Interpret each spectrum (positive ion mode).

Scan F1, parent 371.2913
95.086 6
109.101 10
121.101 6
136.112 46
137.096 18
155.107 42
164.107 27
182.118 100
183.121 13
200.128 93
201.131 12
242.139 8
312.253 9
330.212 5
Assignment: Ion C20H39N2O4+, likely [M+NH4]+ of C20H35NO4; structure open. Confidence 0.99. RT = 328 s.
Peak formulas, by exact mass: 95.086 C7H11+; 109.101 C8H13+; 121.101 C9H13+; 136.112 C9H14N+; 137.096 C9H13O+; 155.107 C9H15O2+; 164.107 C10H14NO+; 182.118 C10H16NO2+; 200.128 C10H18NO3+; 242.139 C12H20NO4+; 312.253 C18H34NO3+

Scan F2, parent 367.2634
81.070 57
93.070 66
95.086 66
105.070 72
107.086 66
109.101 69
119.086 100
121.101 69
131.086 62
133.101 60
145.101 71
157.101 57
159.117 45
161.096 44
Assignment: Composition C25H35O2+; not identified further. Confidence 0.99. RT = 328 s.
Peak formulas, by exact mass: 81.070 C6H9+; 93.070 C7H9+; 95.086 C7H11+; 105.070 C8H9+; 107.086 C8H11+; 109.101 C8H13+; 119.086 C9H11+; 121.101 C9H13+; 131.086 C10H11+; 133.101 C10H13+; 145.101 C11H13+; 157.101 C12H13+; 159.117 C12H15+; 161.096 C11H13O+
Ranked candidates: CC(C=O)=CC=CC=C(C)C=CC=C(C)C=CC1C(C)=CC(O)CC1(C)C as [M+H]+ (0.19); CC(C=O)=CC=CC=C(C)C=CC=C(C)C=CC1(O)C(C)(C)CCCC1(C)O as [M+H-H2O]+ (0.08); other (0.73)

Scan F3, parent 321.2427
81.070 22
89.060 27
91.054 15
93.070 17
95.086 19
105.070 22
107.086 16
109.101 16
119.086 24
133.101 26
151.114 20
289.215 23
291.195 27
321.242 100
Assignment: Ion C20H33O3+, likely [M+H]+ of C20H32O3; structure open. Confidence 0.82. RT = 330 s.
Peak formulas, by exact mass: 81.070 C6H9+; 91.054 C7H7+; 93.070 C7H9+; 95.086 C7H11+; 105.070 C8H9+; 107.086 C8H11+; 109.101 C8H13+; 119.086 C9H11+; 133.101 C10H13+; 291.195 C18H27O3+; 321.242 C20H33O3+ (precursor)

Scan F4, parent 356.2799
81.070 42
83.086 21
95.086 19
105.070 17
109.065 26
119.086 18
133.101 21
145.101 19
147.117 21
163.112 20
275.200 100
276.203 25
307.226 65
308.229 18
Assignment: Ion C20H38NO4+, likely [M+NH4]+ of C20H34O4; structure open. Confidence 0.93. RT = 330 s.
Peak formulas, by exact mass: 81.070 C6H9+; 83.086 C6H11+; 95.086 C7H11+; 105.070 C8H9+; 109.065 C7H9O+; 119.086 C9H11+; 133.101 C10H13+; 145.101 C11H13+; 147.117 C11H15+; 163.112 C11H15O+; 275.200 C18H27O2+; 307.226 C19H31O3+

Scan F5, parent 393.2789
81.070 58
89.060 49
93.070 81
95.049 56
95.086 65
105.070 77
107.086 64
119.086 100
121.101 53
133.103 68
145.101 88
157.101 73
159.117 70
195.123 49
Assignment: Ion C27H37O2+, likely [M+H]+ of C27H36O2; structure open. Likely class: Prenol lipids. Confidence 0.75. RT = 331 s.
Peak formulas, by exact mass: 81.070 C6H9+; 93.070 C7H9+; 95.049 C6H7O+; 95.086 C7H11+; 105.070 C8H9+; 107.086 C8H11+; 119.086 C9H11+; 121.101 C9H13+; 145.101 C11H13+; 157.101 C12H13+; 159.117 C12H15+
Ranked candidates for C27H36O2 [M+H]+: 3-hydroxy-10'-apo-alpha-carotenal, CC(C=CC=O)=CC=CC=C(C)C=CC=C(C)C=CC1C(C)=CC(O)CC1(C)C (0.37); other (0.63)

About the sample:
Source: Zea mays with Bacillus subtilis
Acquired on: Q-Exactive
Preparation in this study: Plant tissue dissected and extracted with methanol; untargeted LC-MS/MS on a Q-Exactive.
Material: corn plant tissue
Treatment: Bacillus subtilis inoculation
Extract: methanol
Dataset: Corn-Bacillus Interaction V
Accession: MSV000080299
